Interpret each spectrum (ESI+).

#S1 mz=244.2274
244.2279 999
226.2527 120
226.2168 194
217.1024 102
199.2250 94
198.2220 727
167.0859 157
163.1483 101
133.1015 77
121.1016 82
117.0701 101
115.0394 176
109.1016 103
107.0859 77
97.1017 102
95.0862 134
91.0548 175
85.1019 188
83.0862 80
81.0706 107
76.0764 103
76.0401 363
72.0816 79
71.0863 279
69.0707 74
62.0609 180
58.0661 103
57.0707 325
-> Ion C14H30NO2+, likely [M+H]+ of C14H29NO2; structure open. (p = 0.98). Eluted at 3.8 min.
Peak assignments: 57.0707 = C4H9+; 58.0661 = C3H8N+; 62.0609 = C2H8NO+; 69.0707 = C5H9+; 71.0863 = C5H11+; 72.0816 = C4H10N+; 76.0401 = C2H6NO2+; 76.0764 = C3H10NO+; 81.0706 = C6H9+; 83.0862 = C6H11+; 85.1019 = C6H13+; 91.0548 = C7H7+; 95.0862 = C7H11+; 97.1017 = C7H13+; 107.0859 = C8H11+; 109.1016 = C8H13+; 121.1016 = C9H13+; 133.1015 = C10H13+; 163.1483 = C12H19+ (C2H11NO2 lost); 198.2220 = C13H28N+ (CH2O2 lost); 226.2168 = C14H28NO+ (H2O lost); 244.2279 = C14H30NO2+ (precursor)

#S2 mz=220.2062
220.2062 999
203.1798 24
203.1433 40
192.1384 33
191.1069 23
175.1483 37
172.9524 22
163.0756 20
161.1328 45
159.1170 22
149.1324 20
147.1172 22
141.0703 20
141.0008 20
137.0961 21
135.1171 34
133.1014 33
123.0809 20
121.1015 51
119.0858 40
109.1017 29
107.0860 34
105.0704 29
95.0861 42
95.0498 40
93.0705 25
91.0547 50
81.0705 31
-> Ion formula C15H26N+; adduct and structure open. (p = 1.00). Eluted at 3.9 min.
Peak assignments: 81.0705 = C6H9+; 91.0547 = C7H7+; 93.0705 = C7H9+; 95.0861 = C7H11+; 105.0704 = C8H9+; 107.0860 = C8H11+; 109.1017 = C8H13+; 119.0858 = C9H11+; 121.1015 = C9H13+ (C6H13N lost); 133.1014 = C10H13+ (C5H13N lost); 135.1171 = C10H15+ (C5H11N lost); 147.1172 = C11H15+ (C4H11N lost); 149.1324 = C11H17+ (C4H9N lost); 161.1328 = C12H17+ (C3H9N lost); 175.1483 = C13H19+ (C2H7N lost); 203.1798 = C15H23+ (NH3 lost); 220.2062 = C15H26N+ (precursor)

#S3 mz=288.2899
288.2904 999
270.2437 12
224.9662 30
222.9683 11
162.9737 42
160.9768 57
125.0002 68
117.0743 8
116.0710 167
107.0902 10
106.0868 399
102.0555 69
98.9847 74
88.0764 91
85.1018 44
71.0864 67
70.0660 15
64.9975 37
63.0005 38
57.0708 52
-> Ion formula C17H38NO2+; adduct and structure open. (p = 0.92). Eluted at 3.8 min.
Peak assignments: 57.0708 = C4H9+; 71.0864 = C5H11+; 85.1018 = C6H13+; 288.2904 = C17H38NO2+ (precursor)

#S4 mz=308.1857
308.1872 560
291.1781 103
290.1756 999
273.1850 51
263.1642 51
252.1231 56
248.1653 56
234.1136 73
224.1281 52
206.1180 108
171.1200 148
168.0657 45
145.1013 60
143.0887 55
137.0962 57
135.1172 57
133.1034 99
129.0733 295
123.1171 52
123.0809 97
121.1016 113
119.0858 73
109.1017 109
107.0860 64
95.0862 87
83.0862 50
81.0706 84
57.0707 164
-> Best ion formula, uncertain: C17H26NO4+. (p = 0.59). Eluted at 3.8 min.
Peak assignments: 57.0707 = C4H9+; 81.0706 = C6H9+; 83.0862 = C6H11+; 95.0862 = C7H11+; 107.0860 = C8H11+; 109.1017 = C8H13+; 119.0858 = C9H11+; 121.1016 = C9H13+; 123.0809 = C8H11O+; 123.1171 = C9H15+; 135.1172 = C10H15+; 137.0962 = C9H13O+; 145.1013 = C11H13+; 168.0657 = C8H10NO3+; 206.1180 = C12H16NO2+; 234.1136 = C13H16NO3+ (C4H10O lost); 248.1653 = C15H22NO2+ (C2H4O2 lost); 290.1756 = C17H24NO3+ (H2O lost); 308.1872 = C17H26NO4+ (precursor)

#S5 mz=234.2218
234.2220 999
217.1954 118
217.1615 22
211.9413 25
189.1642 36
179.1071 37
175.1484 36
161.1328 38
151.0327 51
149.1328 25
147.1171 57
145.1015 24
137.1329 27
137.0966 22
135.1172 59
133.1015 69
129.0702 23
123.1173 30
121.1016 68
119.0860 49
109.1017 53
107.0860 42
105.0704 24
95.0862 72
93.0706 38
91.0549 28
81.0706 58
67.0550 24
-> Ion formula C16H28N+; adduct and structure open. (p = 0.97). Eluted at 3.8 min.
Peak assignments: 67.0550 = C5H7+; 81.0706 = C6H9+; 91.0549 = C7H7+; 93.0706 = C7H9+; 95.0862 = C7H11+; 105.0704 = C8H9+; 107.0860 = C8H11+; 109.1017 = C8H13+; 119.0860 = C9H11+; 121.1016 = C9H13+; 123.1173 = C9H15+; 133.1015 = C10H13+; 135.1172 = C10H15+ (C6H13N lost); 137.1329 = C10H17+ (C6H11N lost); 147.1171 = C11H15+ (C5H13N lost); 149.1328 = C11H17+ (C5H11N lost); 161.1328 = C12H17+ (C4H11N lost); 175.1484 = C13H19+ (C3H9N lost); 189.1642 = C14H21+ (C2H7N lost); 217.1954 = C16H25+ (NH3 lost); 234.2220 = C16H28N+ (precursor)

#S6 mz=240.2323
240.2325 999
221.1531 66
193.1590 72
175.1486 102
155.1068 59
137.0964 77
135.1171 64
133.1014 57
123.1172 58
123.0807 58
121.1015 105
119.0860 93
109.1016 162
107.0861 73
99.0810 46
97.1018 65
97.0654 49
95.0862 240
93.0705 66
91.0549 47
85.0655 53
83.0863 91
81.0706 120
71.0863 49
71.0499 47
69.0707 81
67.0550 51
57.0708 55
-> Ion formula C15H30NO+; adduct and structure open. Possibly formed in the source. (p = 0.91). Eluted at 3.8 min.
Peak assignments: 57.0708 = C4H9+; 67.0550 = C5H7+; 69.0707 = C5H9+; 71.0499 = C4H7O+; 71.0863 = C5H11+; 81.0706 = C6H9+; 83.0863 = C6H11+; 85.0655 = C5H9O+; 91.0549 = C7H7+; 93.0705 = C7H9+; 95.0862 = C7H11+; 97.0654 = C6H9O+; 97.1018 = C7H13+; 99.0810 = C6H11O+; 107.0861 = C8H11+; 109.1016 = C8H13+; 119.0860 = C9H11+; 121.1015 = C9H13+; 123.0807 = C8H11O+; 123.1172 = C9H15+; 240.2325 = C15H30NO+ (precursor)

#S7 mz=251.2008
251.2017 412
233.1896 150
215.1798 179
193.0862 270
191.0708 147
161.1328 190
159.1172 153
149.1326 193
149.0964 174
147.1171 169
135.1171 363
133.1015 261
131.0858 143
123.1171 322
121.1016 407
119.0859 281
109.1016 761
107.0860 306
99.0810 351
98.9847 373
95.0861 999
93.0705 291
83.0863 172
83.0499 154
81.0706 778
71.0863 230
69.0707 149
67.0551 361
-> Ion formula C16H27O2+; adduct and structure open. (p = 1.00). Eluted at 3.8 min.
Peak assignments: 67.0551 = C5H7+; 69.0707 = C5H9+; 71.0863 = C5H11+; 81.0706 = C6H9+; 83.0499 = C5H7O+; 83.0863 = C6H11+; 93.0705 = C7H9+; 95.0861 = C7H11+; 99.0810 = C6H11O+; 107.0860 = C8H11+; 109.1016 = C8H13+; 119.0859 = C9H11+; 121.1016 = C9H13+; 123.1171 = C9H15+; 131.0858 = C10H11+; 133.1015 = C10H13+; 135.1171 = C10H15+; 147.1171 = C11H15+; 149.0964 = C10H13O+; 149.1326 = C11H17+; 161.1328 = C12H17+ (C4H10O2 lost); 215.1798 = C16H23+ (2 H2O lost); 251.2017 = C16H27O2+ (precursor)

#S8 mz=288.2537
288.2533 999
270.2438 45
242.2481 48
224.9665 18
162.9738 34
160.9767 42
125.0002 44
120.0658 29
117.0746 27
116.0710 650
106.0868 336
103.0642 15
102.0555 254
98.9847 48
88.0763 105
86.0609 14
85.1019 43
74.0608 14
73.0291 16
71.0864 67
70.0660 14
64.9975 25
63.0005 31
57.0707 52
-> Ion C16H34NO3+, likely [M+H]+ of C16H33NO3; structure open. (p = 0.82). Eluted at 3.8 min.
Peak assignments: 57.0707 = C4H9+; 71.0864 = C5H11+; 85.1019 = C6H13+; 88.0763 = C4H10NO+; 102.0555 = C4H8NO2+; 106.0868 = C4H12NO2+; 116.0710 = C5H10NO2+; 120.0658 = C4H10NO3+; 242.2481 = C15H32NO+ (CH2O2 lost); 270.2438 = C16H32NO2+ (H2O lost); 288.2533 = C16H34NO3+ (precursor)

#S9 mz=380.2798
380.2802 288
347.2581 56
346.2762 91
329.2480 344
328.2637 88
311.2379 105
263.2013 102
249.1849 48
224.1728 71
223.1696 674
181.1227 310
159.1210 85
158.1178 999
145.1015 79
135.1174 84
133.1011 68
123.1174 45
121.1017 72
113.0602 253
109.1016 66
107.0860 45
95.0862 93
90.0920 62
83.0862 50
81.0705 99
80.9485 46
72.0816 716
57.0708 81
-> Ion formula C22H38NO4+; adduct and structure open. (p = 0.95). Eluted at 3.8 min.
Peak assignments: 57.0708 = C4H9+; 72.0816 = C4H10N+; 81.0705 = C6H9+; 83.0862 = C6H11+; 90.0920 = C4H12NO+; 95.0862 = C7H11+; 107.0860 = C8H11+; 109.1016 = C8H13+; 113.0602 = C6H9O2+; 121.1017 = C9H13+; 123.1174 = C9H15+; 133.1011 = C10H13+; 135.1174 = C10H15+; 145.1015 = C11H13+; 158.1178 = C8H16NO2+; 181.1227 = C11H17O2+; 223.1696 = C14H23O2+; 263.2013 = C17H27O2+; 380.2802 = C22H38NO4+ (precursor)

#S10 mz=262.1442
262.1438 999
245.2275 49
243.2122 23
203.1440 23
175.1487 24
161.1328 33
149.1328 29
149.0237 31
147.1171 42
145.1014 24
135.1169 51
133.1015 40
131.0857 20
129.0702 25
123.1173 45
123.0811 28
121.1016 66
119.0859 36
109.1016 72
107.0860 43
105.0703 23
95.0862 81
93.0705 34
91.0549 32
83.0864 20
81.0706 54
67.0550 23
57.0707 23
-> Ion formula C15H20NO3+; adduct and structure open. (p = 0.99). Eluted at 3.9 min.
Peak assignments: 57.0707 = C4H9+; 67.0550 = C5H7+; 81.0706 = C6H9+; 83.0864 = C6H11+; 91.0549 = C7H7+; 93.0705 = C7H9+; 95.0862 = C7H11+; 105.0703 = C8H9+; 107.0860 = C8H11+; 109.1016 = C8H13+; 119.0859 = C9H11+; 121.1016 = C9H13+; 123.0811 = C8H11O+; 123.1173 = C9H15+; 129.0702 = C10H9+; 131.0857 = C10H11+; 133.1015 = C10H13+; 135.1169 = C10H15+; 145.1014 = C11H13+; 147.1171 = C11H15+; 149.0237 = C8H5O3+; 149.1328 = C11H17+; 161.1328 = C12H17+; 175.1487 = C13H19+ (C2HNO3 lost); 203.1440 = C14H19O+ (CHNO2 lost); 262.1438 = C15H20NO3+ (precursor)

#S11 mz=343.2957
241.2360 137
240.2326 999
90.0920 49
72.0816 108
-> Ion formula C19H39N2O3+; adduct and structure open. (p = 1.00). Eluted at 3.8 min.
Peak assignments: 72.0816 = C4H10N+; 90.0920 = C4H12NO+; 240.2326 = C15H30NO+

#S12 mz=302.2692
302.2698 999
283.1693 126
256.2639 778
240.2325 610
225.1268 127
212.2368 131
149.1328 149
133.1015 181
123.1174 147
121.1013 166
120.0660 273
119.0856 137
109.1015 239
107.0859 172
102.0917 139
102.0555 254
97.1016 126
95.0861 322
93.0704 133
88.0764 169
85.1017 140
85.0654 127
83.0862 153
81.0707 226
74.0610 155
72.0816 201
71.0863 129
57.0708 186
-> Best ion formula, uncertain: C17H36NO3+. (p = 0.86). Eluted at 3.9 min.
Peak assignments: 57.0708 = C4H9+; 71.0863 = C5H11+; 72.0816 = C4H10N+; 74.0610 = C3H8NO+; 81.0707 = C6H9+; 83.0862 = C6H11+; 85.0654 = C5H9O+; 85.1017 = C6H13+; 88.0764 = C4H10NO+; 93.0704 = C7H9+; 95.0861 = C7H11+; 97.1016 = C7H13+; 102.0555 = C4H8NO2+; 102.0917 = C5H12NO+; 107.0859 = C8H11+; 109.1015 = C8H13+; 119.0856 = C9H11+; 120.0660 = C4H10NO3+; 121.1013 = C9H13+; 123.1174 = C9H15+; 133.1015 = C10H13+; 149.1328 = C11H17+; 240.2325 = C15H30NO+ (C2H6O2 lost); 256.2639 = C16H34NO+ (CH2O2 lost); 302.2698 = C17H36NO3+ (precursor)

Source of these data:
Sample origin: Mus musculus
Acquired on: Q Exactive Plus
Treatment: imidacloprid
Strain: Neuro-2a
Material: cells
Dataset: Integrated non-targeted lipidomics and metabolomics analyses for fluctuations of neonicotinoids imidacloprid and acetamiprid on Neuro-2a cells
